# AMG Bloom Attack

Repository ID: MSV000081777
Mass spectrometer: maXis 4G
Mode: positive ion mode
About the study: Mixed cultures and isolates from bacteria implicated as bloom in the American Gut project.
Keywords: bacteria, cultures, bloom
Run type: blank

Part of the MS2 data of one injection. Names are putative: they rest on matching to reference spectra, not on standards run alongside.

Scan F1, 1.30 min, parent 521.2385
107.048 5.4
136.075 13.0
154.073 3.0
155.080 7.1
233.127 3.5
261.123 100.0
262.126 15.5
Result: Ion formula C28H33N4O6+; adduct and structure open. Likely class: Carboxylic acids and derivatives.
Assigned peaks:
107.048: C7H7O+
136.075: C8H10NO+
155.080: C7H11N2O2+
261.123: C14H17N2O3+

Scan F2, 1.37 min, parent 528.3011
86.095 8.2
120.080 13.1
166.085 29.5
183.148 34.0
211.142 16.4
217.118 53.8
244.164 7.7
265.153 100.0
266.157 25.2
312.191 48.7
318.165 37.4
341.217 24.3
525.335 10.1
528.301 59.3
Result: Ion C24H42N5O8+, likely [M+H]+ of C24H41N5O8; structure open.
Possible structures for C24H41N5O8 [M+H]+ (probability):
8% CCC(C)C(NC(=O)C1CCCN1)C(=O)NC(C(=O)N1CCCC1C(=O)NC(C(=O)O)C(C)O)C(C)O (in silico)
5% CC(C)CC(NC(=O)C1CCCN1)C(=O)NC(C(=O)N1CCCC1C(=O)NC(C(=O)O)C(C)O)C(C)O (in silico)
87% other
Assigned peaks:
86.095: C5H12N+
120.080: C8H10N+
166.085: C9H12NO2+
183.148: C10H19N2O+
211.142: C11H19N2O2+
217.118: C9H17N2O4+
244.164: C11H22N3O3+
265.153: C14H21N2O3+
528.301: C24H42N5O8+ precursor

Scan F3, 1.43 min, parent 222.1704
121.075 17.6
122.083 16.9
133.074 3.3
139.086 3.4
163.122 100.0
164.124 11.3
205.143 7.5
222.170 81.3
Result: Ion C11H20N5+, likely [M+H]+ of C11H19N5; structure open.
Assigned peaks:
121.075: C7H9N2+
122.083: C7H10N2+•
163.122: C10H15N2+ (loss of CH5N3)
205.143: C11H17N4+ (loss of NH3)
222.170: C11H20N5+ precursor

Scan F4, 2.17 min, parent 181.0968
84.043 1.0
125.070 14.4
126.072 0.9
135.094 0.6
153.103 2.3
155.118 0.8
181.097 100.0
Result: Ion formula C9H13N2O2+; adduct and structure open.
Assigned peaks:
84.043: C4H6NO+ (loss of C5H7NO)
125.070: C6H9N2O+ (loss of C3H4O)
181.097: C9H13N2O2+ precursor

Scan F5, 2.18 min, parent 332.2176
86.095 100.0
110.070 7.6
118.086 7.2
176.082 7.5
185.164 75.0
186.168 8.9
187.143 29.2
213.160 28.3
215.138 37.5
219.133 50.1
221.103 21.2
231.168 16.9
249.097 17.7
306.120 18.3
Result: Ion C15H30N3O5+, likely [M+H]+ of C15H29N3O5; structure open.
Assigned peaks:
86.095: C5H12N+
110.070: C5H8N3+
118.086: C5H12NO2+
185.164: C10H21N2O+
187.143: C9H19N2O2+
215.138: C10H19N2O3+
221.103: C12H15NO3+•
231.168: C11H23N2O3+

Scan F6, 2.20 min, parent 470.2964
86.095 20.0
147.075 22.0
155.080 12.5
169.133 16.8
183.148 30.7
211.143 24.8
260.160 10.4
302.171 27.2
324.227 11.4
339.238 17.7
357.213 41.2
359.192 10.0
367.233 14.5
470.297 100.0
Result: Ion C22H40N5O6+, likely [M+H]+ of C22H39N5O6; structure open. Likely class: Polypeptides.
Assigned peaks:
86.095: C5H12N+
147.075: C5H11N2O3+
155.080: C7H11N2O2+
169.133: C9H17N2O+
183.148: C10H19N2O+
211.143: C11H19N2O2+
359.192: C20H27N2O4+
470.297: C22H40N5O6+ precursor

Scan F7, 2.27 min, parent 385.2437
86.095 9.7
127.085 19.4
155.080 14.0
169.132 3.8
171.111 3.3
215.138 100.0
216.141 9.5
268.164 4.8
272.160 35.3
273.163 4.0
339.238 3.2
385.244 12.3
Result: Ion C18H33N4O5+, likely [M+H]+ of C18H32N4O5; structure open. Likely class: Polypeptides.
Possible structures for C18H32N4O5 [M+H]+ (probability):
11% CCC(C)C(N)C(=O)NCC(=O)N1CCCC1C(=O)NC(C(=O)O)C(C)C (in silico)
11% CC(C)CC(N)C(=O)NCC(=O)N1CCCC1C(=O)NC(C(=O)O)C(C)C (in silico)
78% other
Assigned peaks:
86.095: C5H12N+
127.085: C6H11N2O+
155.080: C7H11N2O2+
215.138: C10H19N2O3+
268.164: C13H22N3O3+
385.244: C18H33N4O5+ precursor

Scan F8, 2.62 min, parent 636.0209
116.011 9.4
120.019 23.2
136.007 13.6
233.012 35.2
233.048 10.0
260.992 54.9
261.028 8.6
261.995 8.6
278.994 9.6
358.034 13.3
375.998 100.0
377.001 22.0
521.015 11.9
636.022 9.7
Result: Unassigned.

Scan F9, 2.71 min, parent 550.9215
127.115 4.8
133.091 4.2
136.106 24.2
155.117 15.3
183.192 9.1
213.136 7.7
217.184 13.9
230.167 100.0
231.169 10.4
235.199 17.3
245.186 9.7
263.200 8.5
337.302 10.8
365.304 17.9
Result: No annotation.

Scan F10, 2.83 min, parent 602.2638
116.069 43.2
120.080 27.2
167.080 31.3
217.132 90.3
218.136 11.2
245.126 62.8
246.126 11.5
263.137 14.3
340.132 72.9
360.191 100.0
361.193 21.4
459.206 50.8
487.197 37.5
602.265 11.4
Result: Ion C29H40N5O7S+, likely [M+H]+ of C29H39N5O7S; structure open. Likely class: Polypeptides.
Possible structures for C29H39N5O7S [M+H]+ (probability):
21% CSCCC(NC(=O)C1CCC(=O)N1)C(=O)N1CCCC1C(=O)NC(Cc1ccccc1)C(=O)N1CCCC1C(=O)O (in silico)
79% other
Assigned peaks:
116.069: C5H10NO2+
120.080: C8H10N+
167.080: C8H11N2O2+
217.132: C13H17N2O+
245.126: C14H17N2O2+
263.137: C14H19N2O3+
487.197: C24H31N4O5S+
602.265: C29H40N5O7S+ precursor

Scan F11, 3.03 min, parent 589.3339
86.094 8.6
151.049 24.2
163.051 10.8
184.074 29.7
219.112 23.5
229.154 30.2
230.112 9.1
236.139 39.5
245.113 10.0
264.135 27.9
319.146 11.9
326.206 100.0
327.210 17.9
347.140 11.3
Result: Ion C29H45N6O7+, likely [M+H]+ of C29H44N6O7; structure open.
Assigned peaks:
151.049: C7H7N2O2+
184.074: C12H10NO+
229.154: C14H19N3+•
230.112: C9H16N3O4+
245.113: C11H13N6O+
347.140: C12H21N5O7+•

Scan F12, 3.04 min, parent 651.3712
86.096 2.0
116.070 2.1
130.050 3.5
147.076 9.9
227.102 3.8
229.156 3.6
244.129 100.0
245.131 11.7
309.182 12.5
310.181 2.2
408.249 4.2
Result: Ion C31H51N6O9+, likely [M+H]+ of C31H50N6O9; structure open.
Assigned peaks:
147.076: C5H11N2O3+
309.182: C21H25O2+

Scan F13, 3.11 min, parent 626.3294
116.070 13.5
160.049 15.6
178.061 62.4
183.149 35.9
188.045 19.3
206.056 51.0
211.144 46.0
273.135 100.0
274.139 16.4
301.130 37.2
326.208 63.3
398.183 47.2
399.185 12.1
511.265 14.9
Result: Ion C31H44N7O7+, likely [M+H]+ of C31H43N7O7; structure open. Likely class: Carboxylic acids and derivatives.
Assigned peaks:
116.070: C5H10NO2+
160.049: C8H6N3O+
178.061: C8H8N3O2+
188.045: C9H6N3O2+
206.056: C11H10O4+•
273.135: C16H19NO3+•

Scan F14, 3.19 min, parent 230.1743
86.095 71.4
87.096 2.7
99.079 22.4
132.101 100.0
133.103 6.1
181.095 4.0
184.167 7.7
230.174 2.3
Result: Ion C12H24NO3+, likely [M+H]+ of C12H23NO3; structure open. Likely class: Carboxylic acids and derivatives.
Assigned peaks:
86.095: C5H12N+
99.079: C6H11O+
132.101: C6H14NO2+ (loss of C6H10O)
230.174: C12H24NO3+ precursor

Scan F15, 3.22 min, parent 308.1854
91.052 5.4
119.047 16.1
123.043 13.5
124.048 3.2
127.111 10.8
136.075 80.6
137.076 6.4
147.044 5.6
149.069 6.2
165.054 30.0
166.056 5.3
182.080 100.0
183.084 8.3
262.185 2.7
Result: C17H25NO4, seen as [M+H]+. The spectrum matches Tyr-C8:0, CCCCCCCC(=O)NC(Cc1ccc(O)cc1)C(=O)O (MSI level 2).
Assigned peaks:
123.043: C7H7O2+
127.111: C8H15O+
136.075: C8H10NO+ tyrosine immonium
147.044: C9H7O2+
165.054: C9H9O3+
182.080: C9H12NO3+

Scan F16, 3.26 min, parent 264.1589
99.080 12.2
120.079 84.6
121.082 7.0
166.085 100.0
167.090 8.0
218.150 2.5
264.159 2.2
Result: Phe-C6:0, C15H21NO3, [M+H]+, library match (level 2). SMILES CCCCCC(=O)NC(Cc1ccccc1)C(=O)O.
Assigned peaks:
99.080: C6H11O+
120.079: C8H10N+ phenylalanine immonium
166.085: C9H12NO2+ (loss of C6H10O)
264.159: C15H22NO3+ precursor

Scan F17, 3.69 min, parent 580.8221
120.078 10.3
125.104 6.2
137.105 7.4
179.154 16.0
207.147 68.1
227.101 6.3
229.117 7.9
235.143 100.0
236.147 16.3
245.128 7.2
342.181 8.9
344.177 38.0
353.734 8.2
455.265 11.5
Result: Not annotated.

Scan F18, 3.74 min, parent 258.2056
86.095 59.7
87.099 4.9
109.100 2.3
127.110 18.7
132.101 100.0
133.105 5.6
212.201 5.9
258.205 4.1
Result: Ion C14H28NO3+, likely [M+H]+ of C14H27NO3; structure open. Likely class: Carboxylic acids and derivatives.
Possible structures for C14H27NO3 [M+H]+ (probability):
14% Leu-C8:0, CCCCCCCC(=O)NC(CC(C)C)C(=O)O
6% 3-methyl-2-(octanoylamino)pentanoic acid, CCCCCCCC(=O)NC(C(=O)O)C(C)CC (in silico)
80% other
Assigned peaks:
86.095: C5H12N+
127.110: C8H15O+
132.101: C6H14NO2+
258.205: C14H28NO3+ precursor

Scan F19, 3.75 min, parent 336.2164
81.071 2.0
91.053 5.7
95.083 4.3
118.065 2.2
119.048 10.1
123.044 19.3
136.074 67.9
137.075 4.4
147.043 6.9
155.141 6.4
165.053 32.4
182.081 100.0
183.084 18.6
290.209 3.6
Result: Neutral formula C19H29NO4 ([M+H]+); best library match C10:0 N-Acyl Tyrosine, SMILES C(C)CCCCCCCC(=O)NC(Cc1ccc(O)cc1)C(=O)O.
Assigned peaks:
91.053: C7H7+ benzyl/tropylium
119.048: C8H7O+
123.044: C7H7O2+
136.074: C8H10NO+ tyrosine immonium
147.043: C9H7O2+
155.141: C10H19O+
165.053: C9H9O3+
182.081: C9H12NO3+
290.209: C18H28NO2+ (loss of CH2O2)

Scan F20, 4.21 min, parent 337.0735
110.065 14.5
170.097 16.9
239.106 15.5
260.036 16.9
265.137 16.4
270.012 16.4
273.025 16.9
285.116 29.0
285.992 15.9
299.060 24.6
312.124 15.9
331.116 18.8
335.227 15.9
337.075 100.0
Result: Unassigned.

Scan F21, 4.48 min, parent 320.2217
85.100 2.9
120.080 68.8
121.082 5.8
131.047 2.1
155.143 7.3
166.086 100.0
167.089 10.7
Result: [M+H]+ of Phe-C10:0 (C19H29NO3); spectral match. CCCCCCCCCC(=O)NC(Cc1ccccc1)C(=O)O.
Assigned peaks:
85.100: C6H13+
120.080: C8H10N+ phenylalanine immonium
131.047: C9H7O+
155.143: C10H19O+
166.086: C9H12NO2+

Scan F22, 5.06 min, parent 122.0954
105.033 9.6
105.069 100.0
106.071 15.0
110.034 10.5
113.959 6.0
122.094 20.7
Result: Ion formula C8H12N+; adduct and structure open.
Assigned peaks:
105.069: C8H9+ (loss of NH3)

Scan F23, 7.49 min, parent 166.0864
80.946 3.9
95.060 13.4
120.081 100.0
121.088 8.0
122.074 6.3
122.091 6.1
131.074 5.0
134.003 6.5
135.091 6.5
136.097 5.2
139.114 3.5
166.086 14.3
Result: Ion C9H12NO2+, likely [M+H]+ of C9H11NO2; structure open.
Possible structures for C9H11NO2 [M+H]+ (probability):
34% Phenylalanine, NC(Cc1ccccc1)C(=O)O
66% other
Assigned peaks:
120.081: C8H10N+ (loss of CH2O2)
166.086: C9H12NO2+ precursor

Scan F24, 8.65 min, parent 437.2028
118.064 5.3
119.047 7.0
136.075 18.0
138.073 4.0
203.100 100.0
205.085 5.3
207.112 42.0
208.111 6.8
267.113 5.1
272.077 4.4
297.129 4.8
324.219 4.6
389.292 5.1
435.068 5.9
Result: Ion C20H29N4O7+, likely [M+H]+ of C20H28N4O7; structure open.
Possible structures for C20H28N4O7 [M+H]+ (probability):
21% CC(N)C(=O)NC(Cc1ccc(O)cc1)C(=O)N1CCCC1C(=O)NC(CO)C(=O)O (in silico)
79% other
Assigned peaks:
118.064: C8H8N+
136.075: C8H10NO+
203.100: C8H15N2O4+
205.085: C12H13O3+
208.111: C15H14N+

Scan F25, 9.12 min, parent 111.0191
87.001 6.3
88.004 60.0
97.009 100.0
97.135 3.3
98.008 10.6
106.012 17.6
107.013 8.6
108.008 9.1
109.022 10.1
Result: No annotation.

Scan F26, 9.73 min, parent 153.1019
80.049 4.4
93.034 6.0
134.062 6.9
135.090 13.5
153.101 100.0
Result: Ion C8H13N2O+, likely [M+H]+ of C8H12N2O; structure open.
Possible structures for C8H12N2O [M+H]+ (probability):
37% (2-ethyl-4-methylpyrimidin-5-yl)methanol, CCc1ncc(CO)c(C)n1
18% CC1CCn2nc(CO)cc21
12% (3,5,6-trimethylpyrazin-2-yl)methanol, Cc1nc(C)c(CO)nc1C
33% other
Assigned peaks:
80.049: C5H6N+ (loss of C3H7NO)
135.090: C8H11N2+ (loss of H2O)
153.101: C8H13N2O+ precursor

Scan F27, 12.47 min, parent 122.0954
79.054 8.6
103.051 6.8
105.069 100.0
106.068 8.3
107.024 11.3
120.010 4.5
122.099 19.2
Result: Ion formula C8H12N+; adduct and structure open.
Assigned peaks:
79.054: C6H7+ (loss of C2H5N)
105.069: C8H9+ (loss of NH3)

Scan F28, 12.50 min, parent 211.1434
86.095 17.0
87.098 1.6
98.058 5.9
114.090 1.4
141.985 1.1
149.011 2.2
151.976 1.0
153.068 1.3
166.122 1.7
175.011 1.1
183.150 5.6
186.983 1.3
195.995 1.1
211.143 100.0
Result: Ion formula C11H19N2O2+; adduct and structure open. Likely class: Carboxylic acids and derivatives.
Assigned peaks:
86.095: C5H12N+
114.090: C6H12NO+ (loss of C5H7NO)
166.122: C10H16NO+ (loss of CH3NO)
211.143: C11H19N2O2+ precursor
